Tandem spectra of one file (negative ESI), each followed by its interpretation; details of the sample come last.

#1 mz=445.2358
strong (>30%): 277.2172 [C18H29O2-]
medium (5-30%): 78.9590 [O3P-] 110.9854 [CH4O4P-] 167.0114 [C4H8O5P-] 278.2206 445.2367 [C22H38O7P- precursor]
weak (<5%): 185.0222
-> The ion is C22H38O7P-. Likely class: Glycerophospholipids. CE 27.5.

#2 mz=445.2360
strong (>30%): 277.2171 [C18H29O2-]
medium (5-30%): 78.9590 [O3P-] 278.2207 445.2366 [C22H38O7P- precursor]
weak (<5%): 110.9853 [CH4O4P-] 167.0113 185.0220 [C4H10O6P-]
-> The ion is C22H38O7P-. Likely class: Glycerophospholipids. CE 27.5.

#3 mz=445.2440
strong (>30%): 59.0138 [C2H3O2-] 71.0138 [C3H3O2-] 89.0244 [C3H5O3-] 101.0245 [C4H5O3-] 119.0348 [C4H7O4-]
medium (5-30%): 61.9883 73.0297 [C3H5O2-] 85.0295 [C4H5O2-] 113.0244 [C5H5O3-] 121.0292 [C7H5O2-] 135.0447 [C8H7O2-] 143.0347 [C6H7O4-] 161.0455 [C6H9O5-] 179.0561 [C6H11O6-]
-> Tentative composition C22H37O9-. CE 27.5.

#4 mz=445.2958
strong (>30%): 401.3059 [C26H41O3-] 445.2960 [C27H41O5- precursor]
medium (5-30%): 383.2959 [C26H39O2-]
weak (<5%): 59.0138 [C2H3O2-] 61.9884 71.0138 [C3H3O2-] 99.0091 [C4H3O3-] 121.0295 373.2754 [C24H37O3-] 384.2986 389.2723 393.6714 402.3108 438.4426
-> C27H41O5-; most likely C27H42O5 as [M-H]-. No structure assigned. CE 27.5.
Chance of each structure for C27H42O5 [M-H]-: CC12CCC(O)C(C)(C)C1CCC1=C2CCC2(C)C(C(CCC(=O)O)C(=O)O)CCC12C (in silico), p=11%; none of these, p=89%

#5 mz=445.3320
strong (>30%): 445.3327 [C28H45O4- precursor]
medium (5-30%): 59.0138 [C2H3O2-] 71.0138 [C3H3O2-] 355.2999 373.3123 [C25H41O2-] 427.3212
weak (<5%): 57.0343 [C3H5O-] 61.9882 313.2528 339.2683 345.3167 [C24H41O-] 383.3332 [C27H43O-] 389.3053 428.3257
-> The ion is C28H45O4-. CE 27.5.

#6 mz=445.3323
strong (>30%): 383.3317 [C27H43O-] 445.3326 [C28H45O4- precursor]
medium (5-30%): 57.0337 [C3H5O-] 71.0495 [C4H7O-] 384.3351 427.3211
weak (<5%): 315.2687 343.2994 367.3009
-> The ion is C28H45O4-. CE 27.5.

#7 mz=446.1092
strong (>30%): 133.0143 [C4H5O5-] 135.0453 [C8H7O2-] 152.0717 [C8H10NO2-]
medium (5-30%): 59.0138 [C2H3O2-] 71.0138 [C3H3O2-] 115.0038 [C4H3O4-] 121.0297 [C7H5O2-] 151.0639 286.1085 [C16H16NO4-]
weak (<5%): 96.9604 122.0373 136.0483 153.0754 177.0194
-> The ion is C21H20NO10-. CE 27.5.

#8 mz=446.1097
strong (>30%): 135.0453 [C8H7O2-] 152.0717 [C8H10NO2-]
medium (5-30%): 59.0139 [C2H3O2-] 71.0138 [C3H3O2-] 115.0038 [C4H3O4-] 133.0144 [C4H5O5-] 286.1083 [C16H16NO4-] 404.1567
weak (<5%): 121.0294 [C7H5O2-] 122.0373 136.0490 151.0640 153.0750 275.1139
-> The ion is C21H20NO10-. CE 27.5.

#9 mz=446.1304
strong (>30%): 61.9883
medium (5-30%): 59.0138 [C2H3O2-] 69.8904
weak (<5%): 71.0139 85.0298 101.0243 285.2064
-> Level 4: C18H24NO12-. CE 27.5.

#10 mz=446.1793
strong (>30%): 126.0674 [C5H8N3O-] 135.0454 [C8H7O2-] 152.0718 [C8H10NO2-] 275.1151 [C13H15N4O3-] 404.1573 [C18H22N5O6-] 446.1788 [C19H24N7O6- precursor]
medium (5-30%): 59.0139 [C2H3O2-] 92.0506 [C6H6N-] 128.0354 [C5H6NO3-] 133.0144 [C4H5O5-] 148.0405 [C8H6NO2-] 189.1035 [C11H13N2O-] 233.0929 [C12H13N2O3-] 360.1675 [C17H22N5O4-]
-> C19H24N7O6-; most likely C19H25N7O6 as [M-H]-. No structure assigned. Likely class: Carboxylic acids and derivatives. CE 27.5.
Chance of each structure for C19H25N7O6 [M-H]-: NC1=NC2NCC(CNc3ccc(C(=O)NC(CCC(=O)O)C(=O)O)cc3)NC2C(=O)N1, p=37%; none of these, p=63%

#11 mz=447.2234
strong (>30%): 59.0138 [C2H3O2-]
medium (5-30%): 71.0138 [C3H3O2-]
weak (<5%): 85.0298 89.0245 101.0243 [C4H5O3-] 113.0247 161.0451 285.2075 331.2486
-> The ion is C21H35O10-. Likely class: Prenol lipids. CE 27.5.

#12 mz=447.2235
strong (>30%): 59.0138 [C2H3O2-]
medium (5-30%): 89.0244 [C3H5O3-]
weak (<5%): 71.0140 [C3H3O2-] 101.0246 113.0249 119.0353 161.0454 387.2027
-> The ion is C21H35O10-. Likely class: Prenol lipids. CE 27.5.

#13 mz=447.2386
strong (>30%): 135.0453 [C8H7O2-] 161.0244 [C9H5O3-] 447.2382 [C25H35O7- precursor]
medium (5-30%): 133.0296 [C8H5O2-] 179.0350 [C9H7O4-] 285.2069 [C16H29O4-]
weak (<5%): 59.0138 [C2H3O2-] 134.0378 137.0248 150.0320 151.0403 162.0281 429.2261
-> C25H35O7-; most likely C25H36O7 as [M-H]-. No structure assigned. CE 27.5.

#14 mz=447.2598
strong (>30%): 59.0138 [C2H3O2-]
medium (5-30%): 71.0138 [C3H3O2-] 387.2392 [C20H35O7-]
weak (<5%): 73.0295 85.0295 89.0245 101.0243 [C4H5O3-] 113.0246 161.0458 447.2611 [C22H39O9- precursor]
-> The ion is C22H39O9-. CE 27.5.

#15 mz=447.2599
strong (>30%): 59.0138 [C2H3O2-] 447.2598 [C22H39O9- precursor]
medium (5-30%): 71.0138 [C3H3O2-] 85.0295 [C4H5O2-] 101.0245 [C4H5O3-] 285.2072 [C16H29O4-] 331.2490 [C18H35O5-] 429.2486
weak (<5%): 73.0295 [C3H5O2-] 83.0138 [C4H3O2-] 113.0244 [C5H5O3-] 115.0036 [C4H3O4-] 286.2105 332.2520
-> C22H39O9-; most likely C22H40O9 as [M-H]-. No structure assigned. CE 27.5.

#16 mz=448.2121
strong (>30%): 128.0354 [C5H6NO3-] 143.0462 [C5H7N2O3-] 254.0783 [C10H12N3O5-] 272.0888 [C10H14N3O6-] 448.2121 [C19H34N3O7S- precursor]
medium (5-30%): 58.0298 [C2H4NO-] 59.0138 74.0247 [C2H4NO2-] 86.0247 [C3H4NO2-] 99.0564 [C4H7N2O-] 146.0459 [C5H8NO4-] 175.1162 [C9H19OS-] 179.0463 [C8H7N2O3-] 210.0883 [C9H12N3O3-]
-> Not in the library, but it fragments like S-hexyl-glutathione (CCCCCCSCC(NC(=O)CCC(N)C(=O)O)C(=O)NCC(=O)O) offset by +58.0419 = +C3H6O. Likely C19H35N3O7S, observed as [M-H]-. Treat the relationship as a lead only. CE 27.5.

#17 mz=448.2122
strong (>30%): 128.0354 [C5H6NO3-] 143.0462 [C5H7N2O3-] 254.0782 [C10H12N3O5-] 272.0887 [C10H14N3O6-] 448.2123 [C19H34N3O7S- precursor]
medium (5-30%): 58.0298 [C2H4NO-] 59.0138 74.0247 [C2H4NO2-] 86.0247 [C3H4NO2-] 99.0564 [C4H7N2O-] 175.1164 [C9H19OS-] 179.0461 [C8H7N2O3-] 210.0882 [C9H12N3O3-] 430.2027 [C19H32N3O6S-]
-> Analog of S-hexyl-glutathione (CCCCCCSCC(NC(=O)CCC(N)C(=O)O)C(=O)NCC(=O)O); mass difference +58.0419, +C3H6O. That gives C19H35N3O7S ([M-H]-). The link is tentative. CE 27.5.

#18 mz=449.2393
strong (>30%): 59.0138 [C2H3O2-] 71.0138 [C3H3O2-] 449.2408 [C21H37O10- precursor]
medium (5-30%): 61.9883 85.0294 [C4H5O2-] 89.0244 [C3H5O3-] 101.0244 [C4H5O3-] 113.0246 [C5H5O3-] 116.9287 119.0350 [C4H7O4-] 187.0981 [C9H15O4-]
weak (<5%): 73.0296 [C3H5O2-] 169.0875 [C9H13O3-] 269.1754
-> The ion is C21H37O10-. Likely class: Prenol lipids. CE 27.5.

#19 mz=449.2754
strong (>30%): 449.2754 [C22H41O9- precursor]
medium (5-30%): 59.0138 [C2H3O2-] 71.0138 [C3H3O2-] 101.0245 [C4H5O3-] 287.2227 [C16H31O4-]
weak (<5%): 73.0295 [C3H5O2-] 83.0140 [C4H3O2-] 85.0294 [C4H5O2-] 87.0087 [C3H3O3-] 89.0245 [C3H5O3-] 113.0245 [C5H5O3-] 231.1023 [C14H15O3-] 288.2253 431.2641
-> C22H41O9-; most likely C22H42O9 as [M-H]-. No structure assigned. CE 27.5.
Chance of each structure for C22H42O9 [M-H]-: O=C(O)CCCCCCCCCCCCCC(O)COC1OC(CO)C(O)C(O)C1O (in silico), p=5%; O=C(O)CCCCCCCCC(O)CCCCCCOC1OC(CO)C(O)C(O)C1O (in silico), p=3%; O=C(O)CCCCCCC(O)CCCCCCCCOC1OC(CO)C(O)C(O)C1O (in silico), p=3%; O=C(O)CCCCCCCC(O)CCCCCCCOC1OC(CO)C(O)C(O)C1O (in silico), p=3%; none of these, p=86%

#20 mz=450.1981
strong (>30%): 61.9883
medium (5-30%): 59.0138 [C2H3O2-] 137.0248 [C7H5O3-]
weak (<5%): 61.0181 71.0139
-> Precursor ion composition C19H32NO11-; no structure assigned. CE 27.5.

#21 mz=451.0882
strong (>30%): 109.0295 [C6H5O2-]
medium (5-30%): 59.0137 [C2H3O2-] 137.0610 [C8H9O2-] 181.0506 [C9H9O4-] 225.0405 [C10H9O6-]
weak (<5%): 71.0137 110.0329 121.0294 135.0452 163.0396 389.0558
-> The ion is C20H19O12-. CE 27.5.

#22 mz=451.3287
strong (>30%): 451.3288 [C24H43N4O4- precursor]
medium (5-30%): 81.0346 [C5H5O-] 83.0503 [C5H7O-] 225.1608 [C12H21N2O2-] 433.3186 [C24H41N4O3-]
weak (<5%): 125.0721 [C6H9N2O-] 143.0826 [C6H11N2O2-] 207.1501 [C12H19N2O-] 224.1768 [C12H22N3O-] 242.1872 [C12H24N3O2-] 324.2649 333.2296 [C18H29N4O2-] 351.2414 [C18H31N4O3-] 367.2710
-> The ion is C24H43N4O4-. Likely class: Lactams. CE 27.5.

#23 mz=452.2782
strong (>30%): 255.2328 [C16H31O2-]
medium (5-30%): 78.9591 [O3P-] 196.0379 [C5H11NO5P-] 256.2363 452.2781 [C21H43NO7P- precursor]
weak (<5%): 140.0118 [C2H7NO4P-] 214.0483
-> Lipid: LPE 16:0 (C21H44NO7P, [M-H]-). Branching and the place of the chain on the backbone are not determined. CE 27.5.

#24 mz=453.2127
strong (>30%): 59.0138 [C2H3O2-] 71.0138 [C3H3O2-] 73.0295 [C3H5O2-] 101.0244 [C4H5O3-] 231.1388 [C15H19O2-]
medium (5-30%): 61.9883 83.0139 [C4H3O2-] 89.0244 [C3H5O3-] 113.0245 [C5H5O3-] 135.0453 [C8H7O2-] 161.0455 [C6H9O5-] 187.1494 [C14H19-] 231.1044 453.2129 [C23H33O9- precursor]
-> C23H33O9-; most likely C23H34O9 as [M-H]-. No structure assigned. CE 27.5.

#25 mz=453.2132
strong (>30%): 59.0138 [C2H3O2-] 71.0138 [C3H3O2-] 73.0294 [C3H5O2-] 101.0244 [C4H5O3-]
medium (5-30%): 83.0139 [C4H3O2-] 89.0245 [C3H5O3-] 103.0400 [C4H7O3-] 113.0244 [C5H5O3-] 135.0452 [C8H7O2-] 161.0246 [C9H5O3-] 161.0456 [C6H9O5-] 176.0355 231.1026 [C14H15O3-]
weak (<5%): 133.0295 [C8H5O2-]
-> C23H33O9-; most likely C23H34O9 as [M-H]-. No structure assigned. CE 27.5.

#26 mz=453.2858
strong (>30%): 59.0138 [C2H3O2-]
medium (5-30%): 179.1077 [C11H15O2-] 283.2065 319.2284 [C20H31O3-]
weak (<5%): 161.0968 175.0613 277.2174 301.2150 431.7749 453.2868 [C25H41O7- precursor]
-> Tentative composition C25H41O7-. CE 27.5.

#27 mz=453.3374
strong (>30%): 409.3474 [C29H45O-] 453.3373 [C30H45O3- precursor]
medium (5-30%): 95.0503 [C6H7O-] 109.0659 [C7H9O-] 410.3506
weak (<5%): 69.9206 80.0267 93.0348 106.0424 107.0501 [C7H7O-] 365.2852 [C26H37O-] 381.3166
-> The ion is C30H45O3-. CE 27.5.

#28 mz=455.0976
strong (>30%): 78.9591 [O3P- metaphosphate] 96.9696 [H2O4P- dihydrogen phosphate]
medium (5-30%): 199.0014 [C4H8O7P-] 213.0168 [C5H10O7P-] 255.0890 455.0968 [C17H20N4O9P- precursor]
weak (<5%): 138.9802 [C2H4O5P-] 212.0825 241.0730 251.0923 339.0507
-> [M-H]- of flavin mononucleotide (C17H21N4O9P); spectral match. Cc1cc2nc3c(=O)[nH]c(=O)nc-3n(CC(O)C(O)C(O)COP(=O)(O)O)c2cc1C. Belongs to Nucleosides, nucleotides, and analogues > Flavin nucleotides. CE 27.5.

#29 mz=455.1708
strong (>30%): 215.0712 [C13H11O3-] 321.1128 381.1341 [C22H21O6-]
medium (5-30%): 59.0138 [C2H3O2-] 135.0455 [C8H7O2-] 172.0531 [C11H8O2-•] 173.0610 [C11H9O2-] 187.0766 [C12H11O2-] 216.0783 217.0859 307.0981 [C19H15O4-] 407.1505 [C24H23O6-] 425.1610 [C24H25O7-] 437.1600
-> The ion is C25H27O8-. CE 27.5.

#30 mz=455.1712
strong (>30%): 121.0295 [C7H5O2-] 268.0739 [C16H12O4-•] 269.0815 283.0976 [C17H15O4-] 295.0970 327.0872 [C18H15O6-] 328.0948
medium (5-30%): 59.0138 [C2H3O2-] 191.0715 [C11H11O3-] 267.0660 [C16H11O4-] 280.0737 284.1039 296.1042 357.0980 [C19H17O7-]
-> The ion is C25H27O8-. CE 27.5.

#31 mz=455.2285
strong (>30%): 59.0138 [C2H3O2-] 71.0138 [C3H3O2-] 455.2283 [C23H35O9- precursor]
medium (5-30%): 85.0294 [C4H5O2-] 89.0245 [C3H5O3-] 101.0244 [C4H5O3-] 113.0246 [C5H5O3-] 119.0350 [C4H7O4-] 135.0454 [C8H7O2-]
weak (<5%): 73.0294 [C3H5O2-] 83.0139 [C4H3O2-] 95.0137 [C5H3O2-] 161.0240 [C9H5O3-] 314.1049
-> Tentative composition C23H35O9-. CE 27.5.

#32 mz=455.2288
strong (>30%): 59.0138 [C2H3O2-] 71.0138 [C3H3O2-] 73.0295 [C3H5O2-] 101.0244 [C4H5O3-] 455.2286 [C23H35O9- precursor]
medium (5-30%): 83.0138 [C4H3O2-] 89.0245 [C3H5O3-] 113.0245 [C5H5O3-] 135.0453 [C8H7O2-] 161.0458 [C6H9O5-] 179.0350 [C9H7O4-] 233.1545 [C15H21O2-] 395.2086 [C21H31O7-] 413.2168
-> The ion is C23H35O9-. CE 27.5.

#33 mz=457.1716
strong (>30%): 59.0138 [C2H3O2-]
medium (5-30%): 61.9883 71.0138 [C3H3O2-] 73.0295 [C3H5O2-] 83.0138 [C4H3O2-] 89.0245 [C3H5O3-] 101.0243 [C4H5O3-] 113.0244 [C5H5O3-] 135.0454 137.0240 [C7H5O3-] 209.1178 315.1069
weak (<5%): 161.0454 [C6H9O5-] 191.1080
-> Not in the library, but it fragments like Glucopyranoside, 2-phenylethyl 2-O-beta-D-xylopyranosyl- (OCC1OC(OCCc2ccccc2)C(OC2OCC(O)C(O)C2O)C(O)C1O) offset by +42.0106 = +C2H2O. So [M-H]- of C21H30O11. Reads as an acetyl group added. The scaffold is a hypothesis. CE 27.5.

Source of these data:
Organism listed for the study: Adiantum capillus-veneris
Mass spectrometer: Q Exactive
Study: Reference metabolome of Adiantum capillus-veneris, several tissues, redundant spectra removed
